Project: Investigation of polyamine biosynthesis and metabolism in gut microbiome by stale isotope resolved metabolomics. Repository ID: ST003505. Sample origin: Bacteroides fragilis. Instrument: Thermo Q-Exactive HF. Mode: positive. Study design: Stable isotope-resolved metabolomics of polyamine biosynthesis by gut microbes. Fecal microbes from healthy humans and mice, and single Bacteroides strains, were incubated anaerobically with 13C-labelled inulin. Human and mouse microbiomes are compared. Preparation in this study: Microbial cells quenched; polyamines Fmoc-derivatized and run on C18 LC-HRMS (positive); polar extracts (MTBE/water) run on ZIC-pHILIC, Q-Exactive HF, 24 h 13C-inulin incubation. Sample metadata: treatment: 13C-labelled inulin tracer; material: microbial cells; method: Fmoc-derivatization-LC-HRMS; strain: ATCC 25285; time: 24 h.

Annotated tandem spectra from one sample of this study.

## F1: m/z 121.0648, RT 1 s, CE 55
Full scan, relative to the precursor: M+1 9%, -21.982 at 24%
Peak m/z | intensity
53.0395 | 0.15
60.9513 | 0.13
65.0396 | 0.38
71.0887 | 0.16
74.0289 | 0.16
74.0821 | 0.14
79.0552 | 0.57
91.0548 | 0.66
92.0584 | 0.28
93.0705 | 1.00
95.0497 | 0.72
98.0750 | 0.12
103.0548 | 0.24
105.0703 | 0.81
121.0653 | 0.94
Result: Ion formula C8H9O+; adduct and structure open. Class: Benzene and substituted derivatives.

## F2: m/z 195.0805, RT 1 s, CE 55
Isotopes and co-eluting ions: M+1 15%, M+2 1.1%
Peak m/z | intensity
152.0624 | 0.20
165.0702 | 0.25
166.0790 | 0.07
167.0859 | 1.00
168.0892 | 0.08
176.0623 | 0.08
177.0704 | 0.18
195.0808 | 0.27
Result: Peaks explained: 177.0704 C14H9+, 167.0859 C13H11+, 165.0702 C13H9+. Ion formula C14H11O+; adduct and structure open.

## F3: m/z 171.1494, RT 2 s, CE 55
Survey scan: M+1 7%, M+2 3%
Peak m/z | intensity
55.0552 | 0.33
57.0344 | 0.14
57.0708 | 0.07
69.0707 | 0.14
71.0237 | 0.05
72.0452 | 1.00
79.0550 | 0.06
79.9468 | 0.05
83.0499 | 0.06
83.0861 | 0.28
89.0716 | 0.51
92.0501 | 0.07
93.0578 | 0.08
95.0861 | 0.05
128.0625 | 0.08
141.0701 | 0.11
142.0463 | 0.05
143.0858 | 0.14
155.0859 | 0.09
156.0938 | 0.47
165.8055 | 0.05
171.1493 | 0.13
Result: Likely formula C9H18N2O ([M+H]+, ion C9H19N2O+).
Structure candidates for C9H18N2O [M+H]+, most likely first: 3-Cyclohexyl-1,1-dimethylurea, CN(C)C(=O)NC1CCCCC1 (19%); other (81%)

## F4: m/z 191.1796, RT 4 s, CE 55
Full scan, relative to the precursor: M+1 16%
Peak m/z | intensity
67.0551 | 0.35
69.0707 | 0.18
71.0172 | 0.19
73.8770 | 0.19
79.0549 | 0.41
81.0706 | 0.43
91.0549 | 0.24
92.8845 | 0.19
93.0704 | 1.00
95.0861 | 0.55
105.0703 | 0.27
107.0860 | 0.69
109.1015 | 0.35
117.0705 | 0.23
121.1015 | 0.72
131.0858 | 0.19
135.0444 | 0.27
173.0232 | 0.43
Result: Ion formula C14H23+; adduct and structure open.

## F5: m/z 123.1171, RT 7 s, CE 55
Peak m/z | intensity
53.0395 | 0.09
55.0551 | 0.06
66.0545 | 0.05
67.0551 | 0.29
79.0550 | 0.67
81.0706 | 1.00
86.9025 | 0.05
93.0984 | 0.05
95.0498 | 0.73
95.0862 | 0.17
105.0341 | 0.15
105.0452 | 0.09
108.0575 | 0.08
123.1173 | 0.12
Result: Fragments: 95.0862 C7H11+, 81.0706 C6H9+, 79.0550 C6H7+, 67.0551 C5H7+, 55.0551 C4H7+, 53.0395 C4H5+. Ion formula C9H15+; adduct and structure open.

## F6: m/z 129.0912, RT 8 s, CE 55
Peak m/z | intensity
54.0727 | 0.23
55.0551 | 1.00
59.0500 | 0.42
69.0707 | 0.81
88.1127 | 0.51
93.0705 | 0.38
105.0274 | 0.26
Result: Peaks explained: 69.0707 C5H9+, 59.0500 C3H7O+, 55.0551 C4H7+. Likely formula C7H12O2 ([M+H]+, ion C7H13O2+).
Structure candidates for C7H12O2 [M+H]+, most likely first: Cyclohexanecarboxylic acid, O=C(O)C1CCCCC1 (15%); 4-Heptenoic acid, CCC=CCCC(=O)O (6%); 5-propyloxolan-2-one, CCCC1CCC(=O)O1 (4%); other (75%)

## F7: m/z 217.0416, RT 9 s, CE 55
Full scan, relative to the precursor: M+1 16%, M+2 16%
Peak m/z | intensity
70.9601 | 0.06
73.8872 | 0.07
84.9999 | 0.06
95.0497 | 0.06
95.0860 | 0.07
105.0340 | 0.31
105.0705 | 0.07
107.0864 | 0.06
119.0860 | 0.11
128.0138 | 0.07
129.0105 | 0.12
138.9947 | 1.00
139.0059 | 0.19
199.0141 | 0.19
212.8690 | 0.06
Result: Likely formula C13H9ClO ([M+H]+, ion C13H10ClO+). Class: Benzene and substituted derivatives.
Structure candidates for C13H9ClO [M+H]+, most likely first: 4-Chlorobenzophenone, O=C(c1ccccc1)c1ccc(Cl)cc1 (27%); (3-chlorophenyl)-phenylmethanone, O=C(c1ccccc1)c1cccc(Cl)c1 (10%); 2-Chlorobenzophenone, O=C(c1ccccc1)c1ccccc1Cl (9%); other (54%)

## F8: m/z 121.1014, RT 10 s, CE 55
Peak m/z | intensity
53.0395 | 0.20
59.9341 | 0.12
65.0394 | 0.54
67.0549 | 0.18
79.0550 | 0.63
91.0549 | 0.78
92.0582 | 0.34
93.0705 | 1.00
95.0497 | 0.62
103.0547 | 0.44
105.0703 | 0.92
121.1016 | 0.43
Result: Ion formula C9H13+; adduct and structure open.
Structure candidates for C9H14O [M+H-H2O]+, most likely first: 2-methylocta-3,5,7-trien-2-ol, C=CC=CC=CC(C)(C)O (12%); nona-3,5,7-trien-2-ol, CC=CC=CC=CC(C)O (9%); 2,6-dimethylhept-5-en-3-yn-2-ol, CC(C)=CC#CC(C)(C)O (4%); other (75%)

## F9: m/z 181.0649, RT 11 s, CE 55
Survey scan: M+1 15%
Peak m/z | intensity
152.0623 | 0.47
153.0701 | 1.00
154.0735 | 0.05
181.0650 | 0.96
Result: Ion formula C13H9O+; adduct and structure open.

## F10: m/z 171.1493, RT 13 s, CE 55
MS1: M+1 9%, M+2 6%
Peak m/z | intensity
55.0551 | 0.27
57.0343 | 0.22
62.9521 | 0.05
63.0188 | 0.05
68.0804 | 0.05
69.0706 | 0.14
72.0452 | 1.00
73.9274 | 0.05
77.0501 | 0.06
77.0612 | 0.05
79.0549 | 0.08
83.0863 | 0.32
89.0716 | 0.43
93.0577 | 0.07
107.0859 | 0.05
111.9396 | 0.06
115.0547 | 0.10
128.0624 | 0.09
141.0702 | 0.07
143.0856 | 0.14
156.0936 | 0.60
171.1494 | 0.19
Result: Likely formula C9H18N2O ([M+H]+, ion C9H19N2O+).
Structure candidates for C9H18N2O [M+H]+, most likely first: 3-Cyclohexyl-1,1-dimethylurea, CN(C)C(=O)NC1CCCCC1 (32%); other (68%)

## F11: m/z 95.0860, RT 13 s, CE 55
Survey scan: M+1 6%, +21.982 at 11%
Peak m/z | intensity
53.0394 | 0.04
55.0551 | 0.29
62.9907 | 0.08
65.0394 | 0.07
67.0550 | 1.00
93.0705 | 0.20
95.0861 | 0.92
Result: Ion formula C7H11+; adduct and structure open.

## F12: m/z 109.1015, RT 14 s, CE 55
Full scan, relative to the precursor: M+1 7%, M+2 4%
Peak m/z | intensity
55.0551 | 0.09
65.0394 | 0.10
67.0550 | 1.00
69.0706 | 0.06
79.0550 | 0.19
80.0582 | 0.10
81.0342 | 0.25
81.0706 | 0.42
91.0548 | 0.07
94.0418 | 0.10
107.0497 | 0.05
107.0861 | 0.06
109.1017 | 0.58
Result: Fragment formulas: 81.0706 C6H9+, 79.0550 C6H7+, 69.0706 C5H9+, 67.0550 C5H7+, 65.0394 C5H5+, 55.0551 C4H7+. Ion formula C8H13+; adduct and structure open.

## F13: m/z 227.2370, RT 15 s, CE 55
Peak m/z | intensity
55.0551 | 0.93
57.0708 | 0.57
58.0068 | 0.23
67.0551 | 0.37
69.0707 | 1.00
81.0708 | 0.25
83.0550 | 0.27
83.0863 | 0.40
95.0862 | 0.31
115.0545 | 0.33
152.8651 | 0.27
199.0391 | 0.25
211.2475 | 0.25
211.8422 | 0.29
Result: Fragments: 83.0863 C6H11+, 69.0707 C5H9+, 57.0708 C4H9+, 55.0551 C4H7+. Likely formula C15H30O ([M+H]+, ion C15H31O+).

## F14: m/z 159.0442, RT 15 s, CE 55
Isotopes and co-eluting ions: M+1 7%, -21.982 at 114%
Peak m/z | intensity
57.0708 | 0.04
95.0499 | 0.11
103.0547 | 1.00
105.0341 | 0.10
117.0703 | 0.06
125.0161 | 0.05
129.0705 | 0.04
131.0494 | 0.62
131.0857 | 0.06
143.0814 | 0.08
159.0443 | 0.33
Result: Ion formula C10H7O2+; adduct and structure open.
Structure candidates for C10H6O2 [M+H]+, most likely first: 1,4-Naphthoquinone, O=C1C=CC(=O)c2ccccc21 (30%); 1,2-Naphthoquinone, O=C1C=Cc2ccccc2C1=O (21%); 3-methylideneindene-1,2-dione, C=C1C(=O)C(=O)c2ccccc21 (3%); other (46%)

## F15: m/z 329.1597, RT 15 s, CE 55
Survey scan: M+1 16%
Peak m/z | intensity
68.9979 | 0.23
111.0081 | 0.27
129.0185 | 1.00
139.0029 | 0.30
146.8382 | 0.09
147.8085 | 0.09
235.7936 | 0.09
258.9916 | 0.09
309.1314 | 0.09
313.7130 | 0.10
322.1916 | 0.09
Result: Ion formula C16H25O7+; adduct and structure open. Class: Carboxylic acids and derivatives.
Structure candidates for C16H26O8 [M+H-H2O]+, most likely first: CCCCCCCCOC(=O)CC(O)(CC(=O)OC(C)=O)C(=O)O (10%); CCCCOC(=O)CC(O)(CC(=O)OCCCC)C(=O)OC(C)=O (9%); CCCCOC(=O)CC(O)(CC(=O)OC(C)=O)C(=O)OCCCC (9%); 3-acetyloxycarbonyl-3-hydroxy-5-octoxy-5-oxopentanoic acid, CCCCCCCCOC(=O)CC(O)(CC(=O)O)C(=O)OC(C)=O (5%); CCCCC(CC)COC(=O)CC(O)(CC(=O)OC(C)=O)C(=O)O (5%); other (62%)

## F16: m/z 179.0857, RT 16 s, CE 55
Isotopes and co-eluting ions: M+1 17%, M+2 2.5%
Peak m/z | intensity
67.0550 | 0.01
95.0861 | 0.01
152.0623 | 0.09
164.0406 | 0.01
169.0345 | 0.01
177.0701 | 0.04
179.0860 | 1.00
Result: Ion formula C14H11+; adduct and structure open. Possibly formed in the source.

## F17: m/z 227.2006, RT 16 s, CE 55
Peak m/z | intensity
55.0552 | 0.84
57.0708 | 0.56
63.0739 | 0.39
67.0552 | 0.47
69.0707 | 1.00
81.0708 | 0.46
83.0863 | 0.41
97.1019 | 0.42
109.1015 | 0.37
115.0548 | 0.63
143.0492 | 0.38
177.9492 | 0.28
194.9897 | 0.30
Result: Likely formula C14H26O2 ([M+H]+, ion C14H27O2+). Class: Fatty Acyls.
Structure candidates for C14H26O2 [M+H]+, most likely first: 9E-Dodecenyl acetate, CCC=CCCCCCCCCOC(C)=O (17%); other (83%)

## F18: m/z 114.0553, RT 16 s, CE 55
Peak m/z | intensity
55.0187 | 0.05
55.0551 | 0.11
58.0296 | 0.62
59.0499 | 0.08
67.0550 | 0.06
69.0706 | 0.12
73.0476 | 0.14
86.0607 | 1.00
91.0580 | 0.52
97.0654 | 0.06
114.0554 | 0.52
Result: Peaks explained: 86.0607 C4H8NO+, 59.0499 C3H7O+, 58.0296 C2H4NO+, 55.0551 C4H7+. Ion formula C5H8NO2+; adduct and structure open.
Structure candidates, most likely first: 4-(methylamino)-4-oxobutanoic acid, CNC(=O)CCC(=O)O as [M+H-H2O]+ (18%); N-Methylsuccinimide, CN1C(=O)CCC1=O as [M+H]+ (6%); other (76%)

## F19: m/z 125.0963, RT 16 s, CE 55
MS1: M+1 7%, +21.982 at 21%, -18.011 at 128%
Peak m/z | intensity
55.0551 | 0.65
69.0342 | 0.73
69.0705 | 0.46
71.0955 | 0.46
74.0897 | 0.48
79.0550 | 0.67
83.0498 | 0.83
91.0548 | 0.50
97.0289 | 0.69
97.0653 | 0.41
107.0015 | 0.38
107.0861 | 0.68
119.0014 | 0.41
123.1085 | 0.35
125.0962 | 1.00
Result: Main product ions: 83.0498 C5H7O+, 69.0342 C4H5O+. Ion formula C8H13O+; adduct and structure open.

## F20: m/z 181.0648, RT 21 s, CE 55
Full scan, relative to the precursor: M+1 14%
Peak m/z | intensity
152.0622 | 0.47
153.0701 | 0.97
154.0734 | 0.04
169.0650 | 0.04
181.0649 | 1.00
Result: Ion formula C13H9O+; adduct and structure open.

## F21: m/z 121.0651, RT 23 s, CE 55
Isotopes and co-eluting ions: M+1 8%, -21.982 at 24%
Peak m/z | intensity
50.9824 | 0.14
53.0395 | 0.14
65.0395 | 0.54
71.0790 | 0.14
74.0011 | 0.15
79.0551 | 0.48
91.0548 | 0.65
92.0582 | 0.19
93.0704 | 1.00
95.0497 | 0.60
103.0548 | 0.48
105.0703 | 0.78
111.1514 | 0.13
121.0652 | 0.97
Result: Peaks explained: 103.0548 C8H7+, 95.0497 C6H7O+, 93.0704 C7H9+, 91.0548 C7H7+, 79.0551 C6H7+, 65.0395 C5H5+. Ion formula C8H9O+; adduct and structure open. Class: Benzene and substituted derivatives.

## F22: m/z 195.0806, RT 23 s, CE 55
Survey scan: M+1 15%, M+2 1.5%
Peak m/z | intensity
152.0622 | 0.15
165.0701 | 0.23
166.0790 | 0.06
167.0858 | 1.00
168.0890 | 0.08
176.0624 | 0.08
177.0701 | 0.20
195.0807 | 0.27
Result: Ion formula C14H11O+; adduct and structure open.

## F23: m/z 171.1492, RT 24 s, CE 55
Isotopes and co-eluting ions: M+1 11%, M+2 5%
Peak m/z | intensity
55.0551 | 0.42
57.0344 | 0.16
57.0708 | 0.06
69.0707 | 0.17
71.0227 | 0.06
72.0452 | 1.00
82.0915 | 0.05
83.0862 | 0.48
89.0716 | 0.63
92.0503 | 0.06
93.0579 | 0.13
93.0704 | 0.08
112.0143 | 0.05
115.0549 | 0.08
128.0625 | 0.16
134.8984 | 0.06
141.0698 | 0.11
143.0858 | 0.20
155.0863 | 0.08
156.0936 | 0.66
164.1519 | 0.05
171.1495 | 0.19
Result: Peaks explained: 89.0716 C3H9N2O+, 83.0862 C6H11+, 72.0452 C3H6NO+. Likely formula C9H18N2O ([M+H]+, ion C9H19N2O+).
Structure candidates for C9H18N2O [M+H]+, most likely first: 3-Cyclohexyl-1,1-dimethylurea, CN(C)C(=O)NC1CCCCC1 (40%); other (60%)

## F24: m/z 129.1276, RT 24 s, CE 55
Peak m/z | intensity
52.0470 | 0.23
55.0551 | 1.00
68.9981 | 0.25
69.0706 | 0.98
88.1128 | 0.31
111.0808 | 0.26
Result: Likely formula C8H16O ([M+H]+, ion C8H17O+).

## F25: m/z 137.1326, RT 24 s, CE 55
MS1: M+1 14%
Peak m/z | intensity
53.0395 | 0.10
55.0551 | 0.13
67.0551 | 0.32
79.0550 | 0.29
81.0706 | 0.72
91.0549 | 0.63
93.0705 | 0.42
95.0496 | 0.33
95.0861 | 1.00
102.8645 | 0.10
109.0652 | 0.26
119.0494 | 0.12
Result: Main product ions: 95.0861 C7H11+, 93.0705 C7H9+, 81.0706 C6H9+, 67.0551 C5H7+. Ion formula C10H17+; adduct and structure open. Class: Unsaturated hydrocarbons.
